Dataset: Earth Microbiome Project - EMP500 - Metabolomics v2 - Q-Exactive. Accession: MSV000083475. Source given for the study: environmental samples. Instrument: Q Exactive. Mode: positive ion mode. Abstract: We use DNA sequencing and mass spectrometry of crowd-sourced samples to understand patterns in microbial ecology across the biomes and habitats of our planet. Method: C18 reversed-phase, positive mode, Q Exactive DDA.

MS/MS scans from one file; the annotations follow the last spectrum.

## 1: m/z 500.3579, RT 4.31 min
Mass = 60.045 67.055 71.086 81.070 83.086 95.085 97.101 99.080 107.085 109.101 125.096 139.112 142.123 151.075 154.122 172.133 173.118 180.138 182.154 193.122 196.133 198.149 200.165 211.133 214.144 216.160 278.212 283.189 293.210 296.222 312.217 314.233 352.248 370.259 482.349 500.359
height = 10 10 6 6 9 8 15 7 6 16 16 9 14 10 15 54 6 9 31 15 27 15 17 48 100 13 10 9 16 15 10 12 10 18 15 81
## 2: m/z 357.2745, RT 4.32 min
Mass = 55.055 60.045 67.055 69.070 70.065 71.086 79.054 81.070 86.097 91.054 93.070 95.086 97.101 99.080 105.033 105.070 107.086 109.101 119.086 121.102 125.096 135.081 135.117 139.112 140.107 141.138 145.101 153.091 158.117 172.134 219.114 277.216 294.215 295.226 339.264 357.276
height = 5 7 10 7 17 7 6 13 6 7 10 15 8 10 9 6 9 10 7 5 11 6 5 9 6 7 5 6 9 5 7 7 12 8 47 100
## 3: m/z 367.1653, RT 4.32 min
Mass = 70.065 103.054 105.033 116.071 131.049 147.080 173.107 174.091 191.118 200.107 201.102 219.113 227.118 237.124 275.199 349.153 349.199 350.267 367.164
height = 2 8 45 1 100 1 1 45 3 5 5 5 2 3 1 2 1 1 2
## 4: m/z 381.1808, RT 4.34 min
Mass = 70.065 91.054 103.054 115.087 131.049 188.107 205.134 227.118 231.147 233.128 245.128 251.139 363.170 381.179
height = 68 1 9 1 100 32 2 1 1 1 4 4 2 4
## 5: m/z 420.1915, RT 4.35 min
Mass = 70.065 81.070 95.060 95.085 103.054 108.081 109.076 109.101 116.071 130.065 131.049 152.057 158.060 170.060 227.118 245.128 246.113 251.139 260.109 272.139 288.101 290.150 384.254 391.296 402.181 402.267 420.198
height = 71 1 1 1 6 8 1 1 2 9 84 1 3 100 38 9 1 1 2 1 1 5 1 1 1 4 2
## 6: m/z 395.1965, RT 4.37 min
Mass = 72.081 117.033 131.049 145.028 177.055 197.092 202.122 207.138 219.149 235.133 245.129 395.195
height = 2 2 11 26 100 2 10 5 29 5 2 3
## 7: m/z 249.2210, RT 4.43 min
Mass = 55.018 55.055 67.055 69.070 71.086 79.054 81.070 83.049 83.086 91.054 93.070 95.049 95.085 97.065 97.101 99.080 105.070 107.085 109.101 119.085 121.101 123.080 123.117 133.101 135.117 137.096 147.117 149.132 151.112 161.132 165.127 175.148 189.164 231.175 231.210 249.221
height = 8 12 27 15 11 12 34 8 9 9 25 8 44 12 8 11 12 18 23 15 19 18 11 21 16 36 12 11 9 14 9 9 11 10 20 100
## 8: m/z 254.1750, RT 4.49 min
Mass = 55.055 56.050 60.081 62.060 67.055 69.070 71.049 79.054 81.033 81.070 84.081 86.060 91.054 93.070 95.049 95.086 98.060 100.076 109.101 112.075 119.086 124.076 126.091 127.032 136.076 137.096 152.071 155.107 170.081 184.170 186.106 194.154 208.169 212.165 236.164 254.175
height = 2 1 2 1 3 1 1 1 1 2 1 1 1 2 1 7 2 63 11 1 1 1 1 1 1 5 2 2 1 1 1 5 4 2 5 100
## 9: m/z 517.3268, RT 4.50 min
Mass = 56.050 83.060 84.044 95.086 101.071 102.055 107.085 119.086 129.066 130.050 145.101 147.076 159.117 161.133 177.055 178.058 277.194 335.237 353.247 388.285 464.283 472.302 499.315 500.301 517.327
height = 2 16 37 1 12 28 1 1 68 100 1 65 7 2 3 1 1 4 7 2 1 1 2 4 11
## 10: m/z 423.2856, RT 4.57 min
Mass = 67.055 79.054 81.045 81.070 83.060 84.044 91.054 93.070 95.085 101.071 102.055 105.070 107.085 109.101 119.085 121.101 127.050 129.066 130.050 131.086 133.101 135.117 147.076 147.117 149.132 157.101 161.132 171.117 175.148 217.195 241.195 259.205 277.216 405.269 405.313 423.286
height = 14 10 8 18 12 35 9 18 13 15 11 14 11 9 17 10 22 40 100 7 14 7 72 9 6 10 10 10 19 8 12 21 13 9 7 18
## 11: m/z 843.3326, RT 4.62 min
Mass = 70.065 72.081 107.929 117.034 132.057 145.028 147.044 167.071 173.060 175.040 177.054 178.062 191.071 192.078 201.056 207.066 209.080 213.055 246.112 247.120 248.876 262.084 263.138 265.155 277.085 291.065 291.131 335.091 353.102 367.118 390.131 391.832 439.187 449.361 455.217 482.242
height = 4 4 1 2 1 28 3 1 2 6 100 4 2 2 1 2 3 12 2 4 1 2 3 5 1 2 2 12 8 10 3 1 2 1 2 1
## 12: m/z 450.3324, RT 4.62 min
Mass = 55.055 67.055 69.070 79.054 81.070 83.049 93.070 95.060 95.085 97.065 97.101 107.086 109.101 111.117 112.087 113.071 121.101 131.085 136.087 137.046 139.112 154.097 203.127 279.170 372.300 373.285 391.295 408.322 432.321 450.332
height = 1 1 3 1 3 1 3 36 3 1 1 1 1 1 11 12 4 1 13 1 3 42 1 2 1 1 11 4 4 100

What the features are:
1 (500.3579): Ion formula probably C27H50NO7+.
2 (357.2745): Fragment formulas: 339.264 C19H35N2O3+, 95.086 C7H11+, 70.065 C4H8N+. Ion formula probably C19H37N2O4+. Estimated probability 0.59.
3 (367.1653): Ion C21H23N2O4+, likely [M+H]+ of C21H22N2O4; structure open.
Ranked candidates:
  O=C(C=Cc1ccccc1)NCCCC(NC(=O)c1ccccc1)C(=O)O as [M+H]+ (in silico), p=14%
  Cinmetacin, COc1ccc2c(c1)c(CC(=O)O)c(C)n2C(=O)C=Cc1ccccc1 as [M+NH4]+, p=8%
  O=C(C=Cc1ccccc1)NC(CCCNC(=O)c1ccccc1)C(=O)O as [M+H]+ (in silico), p=4%
  not listed, p=74%
4 (381.1808): Ion C22H25N2O4+, likely [M+H]+ of C22H24N2O4; structure open.
Ranked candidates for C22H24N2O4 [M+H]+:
  O=C(C=Cc1ccccc1)NCCCC(NC(=O)Cc1ccccc1)C(=O)O (in silico), p=8%
  O=C(C=Cc1ccccc1)NC(CCCNC(=O)Cc1ccccc1)C(=O)O (in silico), p=5%
  not listed, p=87%
5 (420.1915): Peaks explained: 227.118 C14H15N2O+, 170.060 C11H8NO+, 131.049 C9H7O+, 70.065 C4H8N+. Ion C24H26N3O4+, likely [M+H]+ of C24H25N3O4; structure open. Estimated probability 0.77.
6 (395.1965): Fragment formulas: 235.133 C14H19O3+, 219.149 C13H19N2O+, 202.122 C13H16NO+, 177.055 C10H9O3+, 145.028 C9H5O2+, 131.049 C9H7O+. Ion C23H27N2O4+, likely [M+H]+ of C23H26N2O4; structure open. Estimated probability 0.99.
Ranked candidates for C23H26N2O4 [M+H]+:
  COc1cc(C=CC(=O)N(CCCCN)C(=O)C=Cc2ccccc2)ccc1O (in silico), p=9%
  COc1cc(C=CC(O)=NCCCCNC(=O)C=Cc2ccccc2)ccc1O (in silico), p=5%
  not listed, p=86%
7 (249.2210): Peaks explained: 137.096 C9H13O+, 95.085 C7H11+, 81.070 C6H9+. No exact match. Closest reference: b-Caryophyllene oxide, C=C1CCC2OC2(C)CCC2C1CC2(C)C ([M+H]+ 221.1900), shifted by +28.0313 (+C2H4). (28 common, 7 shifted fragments) Formula C17H28O, [M+H]+. The link is tentative.
8 (254.1750): Ion C14H24NO3+, likely [M+H]+ of C14H23NO3; structure open.
9 (517.3268): Ion C29H45N2O6+, likely [M+H]+ of C29H44N2O6; structure open. Class: Steroids and steroid derivatives.
10 (423.2856): Level 3: related to FA 18:3 amide of glutamine, with +O (+15.9949 Da). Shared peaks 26, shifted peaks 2. That gives C23H38N2O5 ([M+H]+). The link is tentative.
11 (843.3326): Unassigned.
12 (450.3324): Ion formula probably C25H44N3O4+.
